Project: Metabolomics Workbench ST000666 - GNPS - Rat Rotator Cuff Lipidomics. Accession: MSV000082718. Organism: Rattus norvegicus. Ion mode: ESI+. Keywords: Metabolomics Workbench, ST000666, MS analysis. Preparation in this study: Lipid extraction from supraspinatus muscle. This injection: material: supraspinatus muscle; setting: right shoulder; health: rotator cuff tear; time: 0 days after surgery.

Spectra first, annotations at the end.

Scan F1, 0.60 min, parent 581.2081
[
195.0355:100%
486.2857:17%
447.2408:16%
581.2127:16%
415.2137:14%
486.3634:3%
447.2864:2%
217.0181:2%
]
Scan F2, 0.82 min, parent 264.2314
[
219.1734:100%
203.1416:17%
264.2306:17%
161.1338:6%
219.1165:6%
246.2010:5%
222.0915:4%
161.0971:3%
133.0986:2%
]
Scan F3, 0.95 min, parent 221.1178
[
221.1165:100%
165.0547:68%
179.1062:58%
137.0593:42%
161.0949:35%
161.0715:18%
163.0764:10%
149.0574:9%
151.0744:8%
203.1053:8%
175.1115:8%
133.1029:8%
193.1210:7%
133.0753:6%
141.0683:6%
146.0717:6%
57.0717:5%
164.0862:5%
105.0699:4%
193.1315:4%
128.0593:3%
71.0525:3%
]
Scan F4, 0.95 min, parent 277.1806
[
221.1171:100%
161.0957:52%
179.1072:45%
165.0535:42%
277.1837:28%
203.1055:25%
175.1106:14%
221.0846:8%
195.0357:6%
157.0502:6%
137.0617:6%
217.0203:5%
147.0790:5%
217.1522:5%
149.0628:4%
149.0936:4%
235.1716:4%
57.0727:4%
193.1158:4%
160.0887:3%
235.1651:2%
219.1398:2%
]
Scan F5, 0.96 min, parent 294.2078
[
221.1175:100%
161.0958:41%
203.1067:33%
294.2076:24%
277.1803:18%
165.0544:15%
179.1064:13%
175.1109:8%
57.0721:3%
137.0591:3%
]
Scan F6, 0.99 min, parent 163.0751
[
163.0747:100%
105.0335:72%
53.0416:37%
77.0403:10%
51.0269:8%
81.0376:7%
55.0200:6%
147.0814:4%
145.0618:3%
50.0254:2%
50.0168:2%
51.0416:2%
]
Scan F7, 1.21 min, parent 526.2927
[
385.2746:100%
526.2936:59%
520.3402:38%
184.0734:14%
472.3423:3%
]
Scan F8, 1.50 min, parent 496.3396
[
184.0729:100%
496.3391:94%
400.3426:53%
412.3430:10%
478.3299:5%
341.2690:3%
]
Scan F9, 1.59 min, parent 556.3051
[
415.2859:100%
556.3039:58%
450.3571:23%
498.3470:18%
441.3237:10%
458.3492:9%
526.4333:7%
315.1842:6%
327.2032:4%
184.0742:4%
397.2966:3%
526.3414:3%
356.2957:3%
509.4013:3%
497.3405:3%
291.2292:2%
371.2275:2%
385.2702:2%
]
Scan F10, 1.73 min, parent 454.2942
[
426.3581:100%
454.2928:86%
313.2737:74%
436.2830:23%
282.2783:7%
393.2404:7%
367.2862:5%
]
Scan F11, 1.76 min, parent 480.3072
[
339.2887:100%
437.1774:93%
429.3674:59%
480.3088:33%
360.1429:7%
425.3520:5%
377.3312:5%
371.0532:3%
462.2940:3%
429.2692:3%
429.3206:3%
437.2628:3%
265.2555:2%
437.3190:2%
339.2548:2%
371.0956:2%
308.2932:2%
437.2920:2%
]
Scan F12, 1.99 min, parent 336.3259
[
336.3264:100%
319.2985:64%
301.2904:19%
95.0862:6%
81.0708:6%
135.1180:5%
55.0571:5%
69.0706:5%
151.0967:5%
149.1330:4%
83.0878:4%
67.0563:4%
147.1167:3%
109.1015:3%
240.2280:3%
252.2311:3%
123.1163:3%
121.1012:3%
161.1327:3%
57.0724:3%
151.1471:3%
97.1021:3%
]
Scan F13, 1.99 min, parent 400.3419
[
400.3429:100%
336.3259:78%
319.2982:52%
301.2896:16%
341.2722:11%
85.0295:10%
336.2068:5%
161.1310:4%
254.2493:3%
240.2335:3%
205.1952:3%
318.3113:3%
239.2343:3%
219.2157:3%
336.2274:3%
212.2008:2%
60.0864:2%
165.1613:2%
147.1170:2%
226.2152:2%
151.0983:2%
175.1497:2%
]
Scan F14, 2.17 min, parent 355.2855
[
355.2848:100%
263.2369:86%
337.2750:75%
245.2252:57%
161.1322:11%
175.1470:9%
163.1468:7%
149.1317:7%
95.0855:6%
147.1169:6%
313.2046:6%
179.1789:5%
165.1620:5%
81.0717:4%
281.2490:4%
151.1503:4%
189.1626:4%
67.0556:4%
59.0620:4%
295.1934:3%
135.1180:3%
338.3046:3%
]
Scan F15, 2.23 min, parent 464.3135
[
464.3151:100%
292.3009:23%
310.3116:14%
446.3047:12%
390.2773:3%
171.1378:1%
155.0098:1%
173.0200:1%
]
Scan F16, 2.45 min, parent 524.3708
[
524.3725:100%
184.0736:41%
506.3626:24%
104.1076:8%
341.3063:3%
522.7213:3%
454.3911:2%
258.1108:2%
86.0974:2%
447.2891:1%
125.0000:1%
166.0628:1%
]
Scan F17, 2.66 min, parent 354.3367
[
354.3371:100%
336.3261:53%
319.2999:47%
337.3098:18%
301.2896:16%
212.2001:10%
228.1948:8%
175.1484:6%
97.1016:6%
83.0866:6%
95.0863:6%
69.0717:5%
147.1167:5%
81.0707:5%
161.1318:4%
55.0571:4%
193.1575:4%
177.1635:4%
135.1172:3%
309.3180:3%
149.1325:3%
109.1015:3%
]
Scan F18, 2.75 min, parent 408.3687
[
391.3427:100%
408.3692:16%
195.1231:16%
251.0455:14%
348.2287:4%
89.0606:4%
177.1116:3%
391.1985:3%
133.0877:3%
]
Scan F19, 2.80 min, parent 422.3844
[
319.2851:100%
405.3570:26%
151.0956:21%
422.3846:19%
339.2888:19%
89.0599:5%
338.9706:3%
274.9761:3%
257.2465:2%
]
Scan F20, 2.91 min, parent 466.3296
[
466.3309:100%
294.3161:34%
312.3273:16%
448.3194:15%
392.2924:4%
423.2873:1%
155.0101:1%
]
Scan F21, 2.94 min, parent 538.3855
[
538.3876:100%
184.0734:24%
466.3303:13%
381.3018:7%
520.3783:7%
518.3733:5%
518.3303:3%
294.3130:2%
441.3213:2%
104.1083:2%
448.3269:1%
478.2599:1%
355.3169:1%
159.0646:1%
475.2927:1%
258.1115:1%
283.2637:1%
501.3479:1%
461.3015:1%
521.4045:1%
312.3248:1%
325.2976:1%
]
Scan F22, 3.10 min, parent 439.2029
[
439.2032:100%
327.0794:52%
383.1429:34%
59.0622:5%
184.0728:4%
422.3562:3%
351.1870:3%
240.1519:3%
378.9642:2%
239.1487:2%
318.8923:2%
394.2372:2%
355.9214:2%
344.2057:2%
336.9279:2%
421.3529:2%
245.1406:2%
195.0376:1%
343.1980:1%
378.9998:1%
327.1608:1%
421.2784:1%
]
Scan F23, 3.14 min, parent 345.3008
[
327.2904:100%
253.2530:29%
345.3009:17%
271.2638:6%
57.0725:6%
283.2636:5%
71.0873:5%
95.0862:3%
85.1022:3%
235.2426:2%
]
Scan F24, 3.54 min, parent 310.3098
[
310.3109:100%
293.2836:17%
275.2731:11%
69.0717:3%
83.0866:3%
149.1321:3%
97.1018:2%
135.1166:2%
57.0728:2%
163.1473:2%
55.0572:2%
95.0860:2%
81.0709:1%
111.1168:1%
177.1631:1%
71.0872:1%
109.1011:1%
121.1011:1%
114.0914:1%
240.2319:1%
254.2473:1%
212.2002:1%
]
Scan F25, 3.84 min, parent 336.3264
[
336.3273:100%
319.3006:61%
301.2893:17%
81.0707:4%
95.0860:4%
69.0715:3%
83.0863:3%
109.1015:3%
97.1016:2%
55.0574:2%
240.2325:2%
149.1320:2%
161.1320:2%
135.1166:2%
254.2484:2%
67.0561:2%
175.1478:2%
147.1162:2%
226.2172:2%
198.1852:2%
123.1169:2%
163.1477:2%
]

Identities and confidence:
F1 (581.2081): Formula only (level 4): ion C32H32F3N2O3S+; adduct uncertain.
F2 (264.2314): Composition C17H30NO+; not identified further.
Peak assignments: m/z 264.2306 precursor; m/z 219.1734 C15H23O+ (C2H7N lost)
F3 (221.1178): Composition C13H17O3+; not identified further. May be an in-source fragment.
Peak assignments: m/z 221.1165 precursor; m/z 203.1053 C13H15O2+ (H2O lost); m/z 193.1210 C12H17O2+ (CO lost); m/z 179.1062 C11H15O2+ (C2H2O lost); m/z 175.1115 C12H15O+ (CH2O2 lost); m/z 165.0547 C9H9O3+ (C4H8 lost); m/z 161.0949 C11H13O+ (C2H4O2 lost); m/z 151.0744 C9H11O2+ (C4H6O lost); m/z 137.0593 C8H9O2+ (C5H8O lost); m/z 105.0699 C8H9+ (C5H8O3 lost)
F4 (277.1806): Composition C17H25O3+; not identified further.
Peak assignments: m/z 221.1171 C13H17O3+ (C4H8 lost); m/z 203.1055 C13H15O2+ (C4H10O lost); m/z 179.1072 C11H15O2+ (C6H10O lost); m/z 175.1106 C12H15O+ (C5H10O2 lost); m/z 165.0535 C9H9O3+ (C8H16 lost); m/z 161.0957 C11H13O+ (C6H12O2 lost)
Structure candidates for C17H24O3 [M+H]+, most likely first: CC(C)(C)C1=CC(=CC(=O)CO)C=C(C(C)(C)C)C1=O (0.10); not listed (0.90)
F5 (294.2078): Composition C17H28NO3+; not identified further. Class: Benzene and substituted derivatives.
Peak assignments: m/z 294.2076 precursor; m/z 277.1803 C17H25O3+ (NH3 lost); m/z 221.1175 C13H17O3+ (C4H11N lost); m/z 179.1064 C11H15O2+ (C6H13NO lost); m/z 175.1109 C12H15O+ (C5H13NO2 lost); m/z 165.0544 C9H9O3+ (C8H19N lost); m/z 161.0958 C11H13O+ (C6H15NO2 lost)
F6 (163.0751): Composition C10H11O2+; not identified further. May be an in-source fragment.
Peak assignments: m/z 163.0747 precursor; m/z 105.0335 C7H5O+ (C3H6O lost)
F7 (526.2927): Composition C27H45NO7P+; not identified further.
Peak assignments: m/z 526.2936 precursor; m/z 385.2746 C25H37O3+ (C2H8NO4P lost); m/z 184.0734 C5H15NO4P+
F8 (496.3396): Composition C24H51NO7P+; not identified further.
Peak assignments: m/z 496.3391 precursor; m/z 478.3299 C24H49NO6P+ (H2O lost); m/z 412.3430 C24H46NO4+ (H5O3P lost); m/z 400.3426 C23H46NO4+ (CH5O3P lost); m/z 184.0729 C5H15NO4P+
F9 (556.3051): Composition C28H47NO8P+; not identified further.
Peak assignments: m/z 556.3039 precursor; m/z 415.2859 C26H39O4+ (C2H8NO4P lost)
F10 (454.2942): lysophosphatidylethanolamine; LPE 16:0; C21H44NO7P; [M+H]+.
Peak assignments: m/z 454.2928 precursor; m/z 436.2830 C21H43NO6P+ (H2O lost); m/z 393.2404 C19H38O6P+ (C2H7NO lost); m/z 313.2737 C19H37O3+ (C2H8NO4P lost); m/z 282.2783 C18H36NO+ (C3H9O6P lost)
F11 (480.3072): Level 3: LPE 18:1 | C23H46NO7P | [M+H]+.
Peak assignments: m/z 480.3088 precursor; m/z 339.2887 C21H39O3+ (C2H8NO4P lost)
F12 (336.3259): Composition C22H42NO+; not identified further. Possibly an in-source product of F13.
Peak assignments: m/z 336.3264 precursor; m/z 319.2985 C22H39O+ (NH3 lost); m/z 301.2904 C22H37+ (H2O + NH3 lost); m/z 252.2311 C16H30NO+ (C6H12 lost); m/z 161.1327 C12H17+ (C10H25NO lost); m/z 151.1471 C11H19+ (C11H23NO lost); m/z 149.1330 C11H17+ (C11H25NO lost); m/z 147.1167 C11H15+ (C11H27NO lost); m/z 123.1163 C9H15+; m/z 121.1012 C9H13+; m/z 109.1015 C8H13+; m/z 97.1021 C7H13+; m/z 95.0862 C7H11+; m/z 81.0708 C6H9+; m/z 69.0706 C5H9+
F13 (400.3419): Composition C23H46NO4+; not identified further.
Peak assignments: m/z 400.3429 precursor; m/z 336.3259 C22H42NO+ (CH2O2 + H2O lost); m/z 319.2982 C22H39O+ (CH7NO3 lost); m/z 301.2896 C22H37+ (CH9NO4 lost); m/z 254.2493 C16H32NO+ (C7H14O3 lost); m/z 240.2335 C15H30NO+ (C8H16O3 lost)
F14 (355.2855): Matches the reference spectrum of MG 18:2: C21H38O4, ion [M+H]+. The chain is known only by its carbons and double bonds.
Peak assignments: m/z 355.2848 precursor; m/z 337.2750 C21H37O3+ (H2O lost); m/z 281.2490 C18H33O2+ (C3H6O2 lost); m/z 263.2369 C18H31O+ (C3H8O3 lost); m/z 245.2252 C18H29+ (C3H10O4 lost); m/z 189.1626 C14H21+ (C7H18O4 lost); m/z 179.1789 C13H23+ (C8H16O4 lost); m/z 175.1470 C13H19+ (C8H20O4 lost); m/z 161.1322 C12H17+ (C9H22O4 lost); m/z 149.1317 C11H17+; m/z 147.1169 C11H15+; m/z 95.0855 C7H11+
F15 (464.3135): [M+H]+ of LPE O-18:2, C23H46NO6P.
Peak assignments: m/z 464.3151 precursor; m/z 446.3047 C23H45NO5P+ (H2O lost); m/z 390.2773 C20H41NO4P+ (C3H6O2 lost); m/z 310.3116 C20H40NO+ (C3H7O5P lost); m/z 292.3009 C20H38N+ (C3H9O6P lost)
F16 (524.3708): LPC 18:0, C26H54NO7P, [M+H]+; lysophosphatidylcholine by its class-specific fragments. Branching and the place of the chain on the backbone are not determined.
Peak assignments: m/z 524.3725 precursor; m/z 506.3626 C26H53NO6P+ (H2O lost); m/z 341.3063 C21H41O3+ (C5H14NO4P lost); m/z 184.0736 C5H15NO4P+; m/z 104.1076 C5H14NO+
F17 (354.3367): Composition C22H44NO2+; not identified further.
Peak assignments: m/z 354.3371 precursor; m/z 337.3098 C22H41O2+ (NH3 lost); m/z 336.3261 C22H42NO+ (H2O lost); m/z 319.2999 C22H39O+ (H2O + NH3 lost); m/z 301.2896 C22H37+ (2 H2O + NH3 lost); m/z 228.1948 C13H26NO2+ (C9H18 lost); m/z 212.2001 C13H26NO+ (C9H18O lost); m/z 193.1575 C13H21O+ (C9H23NO lost); m/z 177.1635 C13H21+ (C9H23NO2 lost); m/z 175.1484 C13H19+ (C9H25NO2 lost); m/z 161.1318 C12H17+ (C10H27NO2 lost); m/z 149.1325 C11H17+; m/z 147.1167 C11H15+; m/z 135.1172 C10H15+; m/z 109.1015 C8H13+; m/z 97.1016 C7H13+; m/z 95.0863 C7H11+; m/z 83.0866 C6H11+; m/z 81.0707 C6H9+
F18 (408.3687): C22H50NO5+; most likely C22H46O5 as [M+NH4]+. No structure assigned.
Peak assignments: m/z 408.3692 precursor; m/z 391.3427 C22H47O5+ (NH3 lost); m/z 195.1231 C8H19O5+
Structure candidates for C22H46O5 [M+NH4]+, most likely first: 2-[2-[2-(2-tetradecoxyethoxy)ethoxy]ethoxy]ethanol, CCCCCCCCCCCCCCOCCOCCOCCOCCO (0.50); not listed (0.50)
F19 (422.3844): C23H52NO5+; most likely C23H48O5 as [M+NH4]+. No structure assigned.
Peak assignments: m/z 422.3846 precursor; m/z 405.3570 C23H49O5+ (NH3 lost); m/z 319.2851 C18H39O4+ (C5H13NO lost); m/z 151.0956 C6H15O4+
F20 (466.3296): C23H49NO6P+; most likely C23H48NO6P as [M+H]+. No structure assigned.
Peak assignments: m/z 466.3309 precursor; m/z 448.3194 C23H47NO5P+ (H2O lost); m/z 392.2924 C20H43NO4P+ (C3H6O2 lost); m/z 312.3273 C20H42NO+ (C3H7O5P lost); m/z 294.3161 C20H40N+ (C3H9O6P lost)
F21 (538.3855): Level 3: LPC 19:0 | C27H56NO7P | [M+H]+.
Peak assignments: m/z 538.3876 precursor; m/z 520.3783 C27H55NO6P+ (H2O lost); m/z 466.3303 C23H49NO6P+ (C4H8O lost); m/z 184.0734 C5H15NO4P+
F22 (439.2029): C26H32O4P+; most likely C26H31O4P as [M+H]+. No structure assigned.
Peak assignments: m/z 439.2032 precursor; m/z 383.1429 C22H24O4P+ (C4H8 lost); m/z 327.0794 C18H16O4P+ (C8H16 lost)
Structure candidates for C26H31O4P [M+H]+, most likely first: bis(2-tert-butylphenyl) phenyl phosphate, CC(C)(C)c1ccccc1OP(=O)(Oc1ccccc1)Oc1ccccc1C(C)(C)C (0.40); bis(4-tert-butylphenyl) phenyl phosphate, CC(C)(C)c1ccc(OP(=O)(Oc2ccccc2)Oc2ccc(C(C)(C)C)cc2)cc1 (0.17); (2,4-ditert-butylphenyl) diphenyl phosphate, CC(C)(C)c1ccc(OP(=O)(Oc2ccccc2)Oc2ccccc2)c(C(C)(C)C)c1 (0.03); (2,3-ditert-butylphenyl) diphenyl phosphate, CC(C)(C)c1cccc(OP(=O)(Oc2ccccc2)Oc2ccccc2)c1C(C)(C)C (0.03); not listed (0.37)
F23 (345.3008): Composition C20H41O4+; not identified further.
Peak assignments: m/z 345.3009 precursor; m/z 327.2904 C20H39O3+ (H2O lost); m/z 283.2636 C18H35O2+ (C2H6O2 lost); m/z 271.2638 C17H35O2+ (C3H6O2 lost); m/z 253.2530 C17H33O+ (C3H8O3 lost)
F24 (310.3098): Composition C20H40NO+; not identified further.
Peak assignments: m/z 310.3109 precursor; m/z 293.2836 C20H37O+ (NH3 lost); m/z 275.2731 C20H35+ (H2O + NH3 lost); m/z 254.2473 C16H32NO+ (C4H8 lost); m/z 240.2319 C15H30NO+ (C5H10 lost); m/z 212.2002 C13H26NO+ (C7H14 lost); m/z 163.1473 C12H19+ (C8H21NO lost); m/z 149.1321 C11H17+ (C9H23NO lost); m/z 135.1166 C10H15+ (C10H25NO lost); m/z 121.1011 C9H13+ (C11H27NO lost); m/z 114.0914 C6H12NO+ (C14H28 lost); m/z 111.1168 C8H15+ (C12H25NO lost); m/z 109.1011 C8H13+; m/z 97.1018 C7H13+; m/z 95.0860 C7H11+; m/z 81.0709 C6H9+
F25 (336.3264): Composition C22H42NO+; not identified further.
Peak assignments: m/z 336.3273 precursor; m/z 319.3006 C22H39O+ (NH3 lost); m/z 301.2893 C22H37+ (H2O + NH3 lost); m/z 109.1015 C8H13+; m/z 97.1016 C7H13+; m/z 95.0860 C7H11+; m/z 83.0863 C6H11+; m/z 81.0707 C6H9+
